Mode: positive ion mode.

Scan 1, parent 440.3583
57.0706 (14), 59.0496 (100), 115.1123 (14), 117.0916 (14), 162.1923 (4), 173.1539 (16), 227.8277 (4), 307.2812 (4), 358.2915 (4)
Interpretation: C22H50NO7+; most likely C22H46O7 as [M+NH4]+. No structure assigned. Confidence 0.99. Retention 6.0 min.
Possible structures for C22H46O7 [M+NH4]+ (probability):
  CCCCOCC(C)OCC(C)OCC(C)OCC(C)OCC(C)OCC(C)O (0.44)
  CCCCOC(C)COC(C)COC(C)COC(C)COC(C)COC(C)CO (0.14)
  CC(C)COC(C)COC(C)COC(C)COC(C)COC(C)COC(C)CO (0.05)
  none of these (0.37)
Peak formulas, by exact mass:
  57.0706 C4H9+
  59.0496 C3H7O+
  115.1123 C7H15O+
  117.0916 C6H13O2+
  173.1539 C10H21O2+

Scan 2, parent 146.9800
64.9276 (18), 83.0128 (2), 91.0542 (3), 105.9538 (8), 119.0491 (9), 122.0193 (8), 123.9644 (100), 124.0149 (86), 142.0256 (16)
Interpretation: Not annotated. Retention 6.0 min.

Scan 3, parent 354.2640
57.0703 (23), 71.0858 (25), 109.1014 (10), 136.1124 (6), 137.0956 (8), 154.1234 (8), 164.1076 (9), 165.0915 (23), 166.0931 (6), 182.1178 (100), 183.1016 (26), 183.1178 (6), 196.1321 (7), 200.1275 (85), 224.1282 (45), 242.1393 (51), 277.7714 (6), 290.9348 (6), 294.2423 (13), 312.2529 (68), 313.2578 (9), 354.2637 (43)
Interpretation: The ion is C20H36NO4+. Confidence 1.00. Retention 6.3 min.
Peak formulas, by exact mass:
  57.0703 C4H9+
  71.0858 C5H11+
  109.1014 C8H13+
  136.1124 C9H14N+
  137.0956 C9H13O+
  154.1234 C9H16NO+
  164.1076 C10H14NO+
  165.0915 C10H13O2+
  182.1178 C10H16NO2+
  183.1016 C10H15O3+
  183.1178 C14H15+
  200.1275 C10H18NO3+
  224.1282 C12H18NO3+
  242.1393 C12H20NO4+
  294.2423 C18H32NO2+
  312.2529 C18H34NO3+
  354.2637 precursor

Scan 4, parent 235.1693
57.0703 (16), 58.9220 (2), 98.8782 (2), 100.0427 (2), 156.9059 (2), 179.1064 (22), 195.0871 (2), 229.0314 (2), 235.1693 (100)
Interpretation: C15H23O2+; most likely C15H22O2 as [M+H]+. No structure assigned. Confidence 0.96. Retention 6.3 min.
Possible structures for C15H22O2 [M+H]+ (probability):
  3,5-Ditert-butyl-4-hydroxybenzaldehyde, CC(C)(C)c1cc(C=O)cc(C(C)(C)C)c1O (0.38)
  3,5-Di-tert-butylsalicylaldehyde, CC(C)(C)c1cc(C=O)c(O)c(C(C)(C)C)c1 (0.06)
  1-(4-butoxyphenyl)pentan-1-one, CCCCOc1ccc(C(=O)CCCC)cc1 (0.04)
  none of these (0.52)
Peak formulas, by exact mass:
  57.0703 C4H9+
  179.1064 C11H15O2+
  235.1693 precursor

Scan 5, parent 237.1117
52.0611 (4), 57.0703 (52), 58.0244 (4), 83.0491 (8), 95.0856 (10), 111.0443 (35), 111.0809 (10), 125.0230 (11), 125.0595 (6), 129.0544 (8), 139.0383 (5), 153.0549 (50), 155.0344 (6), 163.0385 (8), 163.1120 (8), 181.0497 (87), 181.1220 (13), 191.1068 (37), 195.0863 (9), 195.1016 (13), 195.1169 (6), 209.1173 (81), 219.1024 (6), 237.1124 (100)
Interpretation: The ion is C13H17O4+. Confidence 0.99. Retention 6.5 min.
Peak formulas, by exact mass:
  57.0703 C4H9+
  83.0491 C5H7O+
  95.0856 C7H11+
  111.0443 C6H7O2+
  111.0809 C7H11O+
  125.0230 C6H5O3+
  125.0595 C7H9O2+
  129.0544 C6H9O3+
  139.0383 C7H7O3+
  153.0549 C8H9O3+
  155.0344 C7H7O4+
  163.0385 C9H7O3+
  163.1120 C11H15O+
  181.0497 C9H9O4+
  181.1220 C11H17O2+
  191.1068 C12H15O2+
  195.1016 C11H15O3+
  209.1173 C12H17O3+
  219.1024 C13H15O3+
  237.1124 precursor

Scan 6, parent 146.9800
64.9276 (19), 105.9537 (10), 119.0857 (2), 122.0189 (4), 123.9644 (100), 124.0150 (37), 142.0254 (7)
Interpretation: Unassigned. Retention 6.6 min.

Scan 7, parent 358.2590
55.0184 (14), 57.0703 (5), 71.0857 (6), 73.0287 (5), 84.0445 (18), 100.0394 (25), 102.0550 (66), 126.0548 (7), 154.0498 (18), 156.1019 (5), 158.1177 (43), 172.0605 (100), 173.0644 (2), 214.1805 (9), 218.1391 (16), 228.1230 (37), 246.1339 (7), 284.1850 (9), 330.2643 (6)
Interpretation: C19H36NO5+; most likely C19H35NO5 as [M+H]+. No structure assigned. Confidence 0.92. Retention 6.8 min.
Peak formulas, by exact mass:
  55.0184 C3H3O+
  57.0703 C4H9+
  71.0857 C5H11+
  73.0287 C3H5O2+
  84.0445 C4H6NO+
  100.0394 C4H6NO2+
  102.0550 C4H8NO2+
  126.0548 C6H8NO2+
  154.0498 C7H8NO3+
  156.1019 C8H14NO2+
  158.1177 C8H16NO2+
  172.0605 C7H10NO4+
  214.1805 C12H24NO2+
  218.1391 C10H20NO4+
  228.1230 C11H18NO4+
  246.1339 C11H20NO5+
  284.1850 C15H26NO4+
  330.2643 C18H36NO4+

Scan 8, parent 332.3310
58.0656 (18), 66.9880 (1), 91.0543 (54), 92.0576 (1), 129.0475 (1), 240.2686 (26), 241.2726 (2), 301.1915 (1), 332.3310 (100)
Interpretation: The ion is C23H42N+. Likely class: Benzene and substituted derivatives. Confidence 1.00. Retention 6.8 min.
Peak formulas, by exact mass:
  58.0656 C3H8N+
  91.0543 C7H7+
  240.2686 C16H34N+
  332.3310 precursor

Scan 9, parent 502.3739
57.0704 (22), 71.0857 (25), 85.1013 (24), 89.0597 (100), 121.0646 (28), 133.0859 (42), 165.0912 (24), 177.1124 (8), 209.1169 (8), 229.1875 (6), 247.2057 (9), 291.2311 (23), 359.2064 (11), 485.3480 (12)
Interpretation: The ion is C27H52NO7+. Confidence 1.00. Retention 6.9 min.
Peak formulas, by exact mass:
  57.0704 C4H9+
  71.0857 C5H11+
  85.1013 C6H13+
  121.0646 C8H9O+
  165.0912 C10H13O2+
  209.1169 C12H17O3+
  247.2057 C17H27O+
  359.2064 C18H31O7+
  485.3480 C27H49O7+

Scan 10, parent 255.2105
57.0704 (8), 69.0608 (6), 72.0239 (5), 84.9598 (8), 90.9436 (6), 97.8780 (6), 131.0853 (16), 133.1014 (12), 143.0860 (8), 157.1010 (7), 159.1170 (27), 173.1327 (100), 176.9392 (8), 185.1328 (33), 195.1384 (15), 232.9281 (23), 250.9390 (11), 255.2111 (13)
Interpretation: The ion is C19H27+. Confidence 1.00. Retention 7.0 min.
Possible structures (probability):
  18-Norabieta-8,11,13-trien-4-ol, CC(C)c1ccc2c(c1)CCC1C(C)(O)CCCC21C as [M+H-H2O]+ (0.38)
  C=C1CCCC2(C)c3ccc(C(C)C)cc3CCC12 as [M+H]+ (0.17)
  CC1=CCC2(C)c3ccc(C(C)C)cc3CCC2C1 as [M+H]+ (0.04)
  none of these (0.41)
Peak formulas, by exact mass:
  57.0704 C4H9+
  131.0853 C10H11+
  133.1014 C10H13+
  143.0860 C11H11+
  157.1010 C12H13+
  159.1170 C12H15+
  173.1327 C13H17+
  185.1328 C14H17+
  255.2111 precursor

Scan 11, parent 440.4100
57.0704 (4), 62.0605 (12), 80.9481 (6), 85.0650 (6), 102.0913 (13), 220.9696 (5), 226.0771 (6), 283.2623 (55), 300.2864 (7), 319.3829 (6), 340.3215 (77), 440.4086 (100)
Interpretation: C27H54NO3+; most likely C27H53NO3 as [M+H]+. No structure assigned. Confidence 0.97. Retention 7.0 min.
Possible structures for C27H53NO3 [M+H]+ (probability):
  CCCCCCCCCCCCCCCC(=O)OCCN1C(C)(C)CC(O)CC1(C)C (in silico) (0.20)
  none of these (0.80)
Peak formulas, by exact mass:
  57.0704 C4H9+
  62.0605 C2H8NO+
  85.0650 C5H9O+
  102.0913 C5H12NO+
  283.2623 C18H35O2+
  340.3215 C21H42NO2+
  440.4086 precursor

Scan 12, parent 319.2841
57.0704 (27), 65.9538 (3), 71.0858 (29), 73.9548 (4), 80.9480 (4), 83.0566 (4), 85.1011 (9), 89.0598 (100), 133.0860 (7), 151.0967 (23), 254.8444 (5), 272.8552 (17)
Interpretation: Triethylene Glycol Monododecyl Ether, C18H38O4, [M+H]+, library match (level 2). SMILES CCCCCCCCCCCCOCCOCCOCCO The spectrum does not place double bonds or branches. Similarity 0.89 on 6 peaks. Retention 7.2 min.
Peak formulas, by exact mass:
  57.0704 C4H9+
  71.0858 C5H11+
  85.1011 C6H13+
  151.0967 C6H15O4+

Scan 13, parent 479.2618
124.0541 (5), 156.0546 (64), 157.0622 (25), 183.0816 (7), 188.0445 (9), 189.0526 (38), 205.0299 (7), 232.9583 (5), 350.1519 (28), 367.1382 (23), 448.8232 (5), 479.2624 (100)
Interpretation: No annotation. Retention 7.2 min.

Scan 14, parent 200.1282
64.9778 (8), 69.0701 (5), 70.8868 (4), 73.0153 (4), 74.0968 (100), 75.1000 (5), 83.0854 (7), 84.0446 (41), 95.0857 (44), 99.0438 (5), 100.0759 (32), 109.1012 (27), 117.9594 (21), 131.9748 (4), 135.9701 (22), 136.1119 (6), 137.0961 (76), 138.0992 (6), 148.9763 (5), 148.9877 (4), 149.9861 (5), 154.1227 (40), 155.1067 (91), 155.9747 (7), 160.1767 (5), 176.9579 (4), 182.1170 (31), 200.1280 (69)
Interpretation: The ion is C10H18NO3+. Confidence 0.99. Retention 7.3 min.
Peak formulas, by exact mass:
  69.0701 C5H9+
  74.0968 C4H12N+
  83.0854 C6H11+
  84.0446 C4H6NO+
  95.0857 C7H11+
  99.0438 C5H7O2+
  100.0759 C5H10NO+
  109.1012 C8H13+
  136.1119 C9H14N+
  137.0961 C9H13O+
  154.1227 C9H16NO+
  155.1067 C9H15O2+
  182.1170 C10H16NO2+
  200.1280 precursor

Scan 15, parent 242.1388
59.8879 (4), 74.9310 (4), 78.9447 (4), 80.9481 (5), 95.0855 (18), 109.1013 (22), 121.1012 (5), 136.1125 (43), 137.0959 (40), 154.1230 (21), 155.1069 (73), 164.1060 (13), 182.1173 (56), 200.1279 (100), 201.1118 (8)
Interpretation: The ion is C12H20NO4+. Confidence 0.99. Retention 7.3 min.
Peak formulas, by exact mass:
  95.0855 C7H11+
  109.1013 C8H13+
  121.1012 C9H13+
  136.1125 C9H14N+
  137.0959 C9H13O+
  154.1230 C9H16NO+
  155.1069 C9H15O2+
  182.1173 C10H16NO2+
  200.1279 C10H18NO3+
  201.1118 C10H17O4+

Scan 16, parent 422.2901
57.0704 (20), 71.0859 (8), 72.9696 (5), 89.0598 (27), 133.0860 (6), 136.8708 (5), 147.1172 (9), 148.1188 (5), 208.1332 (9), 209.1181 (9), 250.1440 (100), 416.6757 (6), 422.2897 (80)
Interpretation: Ion formula probably C24H40NO5+. Confidence 0.51. Retention 7.3 min.
Peak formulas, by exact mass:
  57.0704 C4H9+
  71.0859 C5H11+
  147.1172 C11H15+
  208.1332 C12H18NO2+
  209.1181 C12H17O3+
  250.1440 C14H20NO3+
  422.2897 precursor

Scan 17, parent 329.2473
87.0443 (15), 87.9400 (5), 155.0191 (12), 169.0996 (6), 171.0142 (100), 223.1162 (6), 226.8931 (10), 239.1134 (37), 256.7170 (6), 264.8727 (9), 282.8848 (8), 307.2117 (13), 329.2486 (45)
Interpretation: No confident match or formula. Retention 7.4 min.

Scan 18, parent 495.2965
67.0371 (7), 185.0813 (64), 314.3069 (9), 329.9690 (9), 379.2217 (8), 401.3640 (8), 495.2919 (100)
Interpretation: No annotation. Retention 7.6 min.

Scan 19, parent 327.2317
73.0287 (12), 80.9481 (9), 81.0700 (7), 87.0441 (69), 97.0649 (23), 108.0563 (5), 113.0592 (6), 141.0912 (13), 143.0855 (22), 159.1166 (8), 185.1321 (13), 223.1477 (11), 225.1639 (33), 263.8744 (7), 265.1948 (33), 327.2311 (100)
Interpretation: The ion is C22H31O2+. Possibly formed in the source. Confidence 0.99. Retention 7.7 min.
Peak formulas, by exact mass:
  73.0287 C3H5O2+
  81.0700 C6H9+
  87.0441 C4H7O2+
  97.0649 C6H9O+
  113.0592 C6H9O2+
  141.0912 C8H13O2+
  143.0855 C11H11+
  159.1166 C12H15+
  185.1321 C14H17+
  223.1477 C17H19+
  225.1639 C17H21+
  265.1948 C20H25+
  327.2311 precursor

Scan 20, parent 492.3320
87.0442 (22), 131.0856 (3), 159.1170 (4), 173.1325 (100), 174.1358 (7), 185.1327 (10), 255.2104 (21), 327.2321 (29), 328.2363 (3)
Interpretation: The ion is C28H46NO6+. Confidence 0.98. Retention 7.7 min.
Peak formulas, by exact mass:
  87.0442 C4H7O2+
  159.1170 C12H15+
  173.1325 C13H17+
  185.1327 C14H17+
  255.2104 C19H27+
  327.2321 C22H31O2+

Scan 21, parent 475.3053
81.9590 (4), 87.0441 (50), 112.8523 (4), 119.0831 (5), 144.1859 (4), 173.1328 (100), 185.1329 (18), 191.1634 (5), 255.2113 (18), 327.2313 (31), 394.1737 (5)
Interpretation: C28H43O6+; most likely C28H42O6 as [M+H]+. No structure assigned. Confidence 0.94. Retention 7.7 min.
Possible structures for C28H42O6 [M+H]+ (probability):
  CC(=O)OCCOCCOCCOC(=O)C1(C)CCCC2(C)c3ccc(C(C)C)cc3CCC12 (in silico) (0.21)
  none of these (0.79)
Peak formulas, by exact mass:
  87.0441 C4H7O2+
  173.1328 C13H17+
  185.1329 C14H17+
  191.1634 C10H23O3+
  255.2113 C19H27+
  327.2313 C22H31O2+

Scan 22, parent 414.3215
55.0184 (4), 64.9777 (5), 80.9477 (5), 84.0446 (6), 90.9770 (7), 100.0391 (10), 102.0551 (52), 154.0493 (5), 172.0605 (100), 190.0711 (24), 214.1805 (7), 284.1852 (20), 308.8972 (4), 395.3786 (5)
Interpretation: C23H44NO5+; most likely C23H43NO5 as [M+H]+. No structure assigned. Confidence 0.95. Retention 8.0 min.
Peak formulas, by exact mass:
  55.0184 C3H3O+
  84.0446 C4H6NO+
  100.0391 C4H6NO2+
  102.0551 C4H8NO2+
  154.0493 C7H8NO3+
  172.0605 C7H10NO4+
  190.0711 C7H12NO5+
  214.1805 C12H24NO2+
  284.1852 C15H26NO4+

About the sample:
MS platform: Q Exactive
Study design: Reference standards of bile acids and related lipids were analysed by LC-MS/MS to build a spectral library. Runs are individual standards, standard mixes, blanks and washes, so no biological comparison is designed.
Run type: standard
Method: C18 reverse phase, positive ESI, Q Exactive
Project: ONR Primary Bile acids
